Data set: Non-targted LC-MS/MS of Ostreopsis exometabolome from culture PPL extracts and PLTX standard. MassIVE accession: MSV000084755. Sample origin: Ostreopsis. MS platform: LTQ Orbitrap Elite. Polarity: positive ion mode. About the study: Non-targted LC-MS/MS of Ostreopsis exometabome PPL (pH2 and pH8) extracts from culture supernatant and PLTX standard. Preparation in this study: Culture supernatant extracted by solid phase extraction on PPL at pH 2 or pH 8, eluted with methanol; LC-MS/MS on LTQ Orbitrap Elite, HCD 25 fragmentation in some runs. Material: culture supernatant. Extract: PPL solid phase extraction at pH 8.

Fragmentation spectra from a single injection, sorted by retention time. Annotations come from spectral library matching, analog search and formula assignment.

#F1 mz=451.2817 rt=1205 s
175.0728: 1101 [C9H12NaO2+]
231.1353: 1805 [C13H20NaO2+]
337.1403: 397
394.2106: 583
395.2188: 9999 [C23H32NaO4+ loss of C4H8]
451.2816: 688 [C27H40NaO4+ precursor]
ID: Ion C27H40NaO4+, likely [M+Na]+ of C27H40O4; structure open. This ion alone may not settle the call.

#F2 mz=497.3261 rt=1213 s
57.0702: 3730 [C4H9+]
109.1010: 482 [C8H13+]
111.0806: 469 [C7H11O+]
139.0756: 646 [C8H11O2+]
195.1388: 551
199.0760: 399
217.0865: 490 [C13H13O3+]
233.1530: 926 [C15H21O2+]
241.1219: 1072 [C16H17O2+]
255.0661: 444
255.1369: 930 [C17H19O2+]
269.1897: 433 [C19H25O+]
273.0765: 824
273.1479: 890 [C17H21O3+]
283.1324: 2805 [C18H19O3+]
297.1852: 1925 [C20H25O2+]
299.1270: 1919 [C18H19O4+ loss of C13H26O]
311.1270: 1446 [C19H19O4+ loss of C12H26O]
311.2006: 1297 [C21H27O2+ loss of C10H18O3]
313.1790: 1029 [C20H25O3+ loss of C11H20O2]
321.1833: 770
325.1787: 555 [C21H25O3+ loss of C10H20O2]
329.1379: 6225 [C19H21O5+ loss of C12H24]
339.1954: 3520 [C22H27O3+ loss of C9H18O2]
339.2317: 1432 [C23H31O2+ loss of C8H14O3]
355.1904: 2541 [C22H27O4+ loss of C9H18O]
357.2060: 512 [C22H29O4+ loss of C9H16O]
367.1883: 1188
384.1919: 1245 [C23H28O5+•]
385.2005: 9999 [C23H29O5+ loss of C8H16]
395.2578: 2442 [C26H35O3+ loss of C5H10O2]
411.2527: 2058 [C26H35O4+ loss of C5H10O]
423.2534: 1449 [C27H35O4+ loss of C4H10O]
424.2960: 1005 [C28H40O3+•]
441.2631: 5366 [C27H37O5+ loss of C4H8]
497.3315: 1499
ID: Best ion formula, uncertain: C31H45O5+.

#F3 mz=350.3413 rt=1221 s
57.0696: 2907 [C4H9+]
67.0541: 217 [C5H7+]
69.0697: 255 [C5H9+]
81.0696: 884 [C6H9+]
83.0853: 546 [C6H11+]
85.0643: 165 [C5H9O+]
95.0853: 1216 [C7H11+]
97.1009: 639 [C7H13+]
102.0911: 3874 [C5H12NO+]
109.1009: 1124 [C8H13+]
111.1166: 402 [C8H15+]
114.0912: 411 [C6H12NO+]
123.1165: 543 [C9H15+]
137.1325: 251 [C10H17+]
151.1112: 195 [C10H15O+ loss of C13H29N]
198.1845: 118
207.1738: 190 [C14H23O+ loss of C9H21N]
226.2161: 136
240.2314: 148
254.2479: 252 [C16H32NO+ loss of C7H12]
264.2671: 208
266.2839: 1108 [C18H36N+ loss of C5H8O]
268.2627: 227 [C17H34NO+ loss of C6H10]
282.2786: 121
350.3412: 9999 [C23H44NO+ precursor]
ID: Ion C23H44NO+, likely [M+H]+ of C23H43NO; structure open.

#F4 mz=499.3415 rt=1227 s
57.0703: 1003 [C4H9+]
85.0284: 311
95.0858: 374
101.0229: 1676 [C4H5O3+]
109.1016: 494 [C8H13+]
123.0813: 463
137.0959: 1000 [C9H13O+]
165.0915: 431 [C10H13O2+]
167.1071: 1218 [C10H15O2+]
175.0762: 685
203.1447: 466
213.1275: 391
219.1015: 457 [C13H15O3+]
221.1539: 487 [C14H21O2+]
231.1377: 5419 [C15H19O2+]
233.1530: 1590 [C15H21O2+]
257.0821: 838
269.1923: 496
275.0930: 369
279.1588: 682 [C16H23O4+]
285.1481: 1673 [C18H21O3+]
286.1946: 677
287.2003: 9999 [C19H27O2+]
295.1343: 950
313.1430: 2973 [C19H21O4+ loss of C12H26O]
322.3280: 345
325.2550: 403
331.1527: 2002 [C19H23O5+ loss of C12H24]
341.2102: 2820 [C22H29O3+ loss of C9H18O2]
343.2623: 6450 [C23H35O2+ loss of C8H12O3]
369.2054: 3869 [C23H29O4+ loss of C8H18O]
387.2159: 7802 [C23H31O5+ loss of C8H16]
397.2729: 1062 [C26H37O3+ loss of C5H10O2]
425.2689: 1233 [C27H37O4+ loss of C4H10O]
443.2793: 5590 [C27H39O5+ loss of C4H8]
481.3297: 525 [C31H45O4+ loss of H2O]
ID: The ion is C31H47O5+.

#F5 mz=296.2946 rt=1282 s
55.0539: 1028 [C4H7+]
57.0695: 1892 [C4H9+]
69.0695: 6537 [C5H9+]
71.0852: 2531 [C5H11+]
81.0694: 384
83.0852: 8822 [C6H11+]
85.0279: 507
85.1008: 1965 [C6H13+]
95.0848: 364
97.1008: 9999 [C7H13+ loss of C12H25NO]
100.0755: 402 [C5H10NO+ loss of C14H28]
101.0230: 371
111.1165: 6000 [C8H15+ loss of C11H23NO]
114.0911: 1016 [C6H12NO+ loss of C13H26]
122.0709: 2500
125.1322: 1511 [C9H17+ loss of C10H21NO]
128.1066: 1288 [C7H14NO+ loss of C12H24]
142.1224: 1235 [C8H16NO+ loss of C11H22]
156.1378: 1463 [C9H18NO+ loss of C10H20]
170.1534: 1384 [C10H20NO+ loss of C9H18]
184.1693: 1147 [C11H22NO+ loss of C8H16]
194.1251: 388
198.1849: 1208 [C12H24NO+ loss of C7H14]
212.2005: 907 [C13H26NO+ loss of C6H12]
222.1203: 866
226.2161: 869 [C14H28NO+ loss of C5H10]
240.2318: 579 [C15H30NO+ loss of C4H8]
296.2938: 3330 [C19H38NO+ precursor]
ID: Ion C19H38NO+, likely [M+H]+ of C19H37NO; structure open.

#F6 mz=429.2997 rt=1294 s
91.0571: 2273
109.0282: 408 [C6H5O2+]
111.0802: 980 [C7H11O+]
114.0731: 312
147.0805: 366
149.0448: 765
153.0909: 1129 [C9H13O2+]
165.0909: 4004 [C10H13O2+]
166.0943: 390
167.0554: 1390
191.1430: 417 [C13H19O+]
193.1585: 382
203.1428: 609 [C14H19O+]
209.1534: 7494 [C13H21O2+]
210.1567: 872
221.1534: 9862 [C14H21O2+]
222.1568: 1394
225.0429: 300
263.1640: 611 [C16H23O3+ loss of C11H18O]
317.1744: 610 [C19H25O4+ loss of C8H16]
337.2163: 315
342.9959: 406
345.2422: 436 [C22H33O3+ loss of C5H8O]
355.2264: 698 [C23H31O3+ loss of C4H10O]
359.0280: 1777
360.0287: 613
373.2368: 2668 [C23H33O4+ loss of C4H8]
374.2400: 649
393.2784: 307
401.3045: 1614 [C26H41O3+ loss of CO]
402.3080: 420
411.2889: 793 [C27H39O3+ loss of H2O]
429.2994: 9999 [C27H41O4+ precursor]
ID: Ion C27H41O4+, likely [M+H]+ of C27H40O4; structure open.

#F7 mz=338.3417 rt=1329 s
57.0697: 2328 [C4H9+]
67.0540: 1142 [C5H7+]
69.0697: 5610 [C5H9+]
71.0853: 3322 [C5H11+]
81.0697: 4484 [C6H9+]
83.0853: 8935 [C6H11+]
85.1010: 2754 [C6H13+]
86.0598: 1443 [C4H8NO+]
93.0697: 1763 [C7H9+]
95.0854: 5839 [C7H11+]
97.0646: 2690 [C6H9O+]
97.1010: 9999 [C7H13+]
100.0755: 3986 [C5H10NO+]
107.0854: 2502 [C8H11+]
109.1010: 4245 [C8H13+]
111.0804: 3130 [C7H11O+]
111.1167: 5053 [C8H15+]
114.0912: 5170 [C6H12NO+]
121.1011: 4480 [C9H13+]
123.1168: 2463 [C9H15+]
125.0961: 2553 [C8H13O+]
125.1325: 1543 [C9H17+]
128.1069: 3293 [C7H14NO+]
135.1168: 5825 [C10H15+]
137.1326: 1307 [C10H17+]
139.1118: 2208 [C9H15O+ loss of C13H29N]
142.1226: 1954 [C8H16NO+ loss of C14H28]
149.1325: 4533 [C11H17+ loss of C11H27NO]
153.1274: 1515 [C10H17O+ loss of C12H27N]
156.1383: 1598 [C9H18NO+ loss of C13H26]
163.1481: 2597 [C12H19+ loss of C10H25NO]
177.1638: 1838 [C13H21+ loss of C9H23NO]
191.1793: 1133
303.3045: 3288 [C22H39+ loss of H2O + NH3]
321.3145: 2610 [C22H41O+ loss of NH3]
338.3416: 4489 [C22H44NO+ precursor]
ID: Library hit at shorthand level: FA 22:1 amide | C22H43NO | [M+H]+. Class: fatty acid amide.
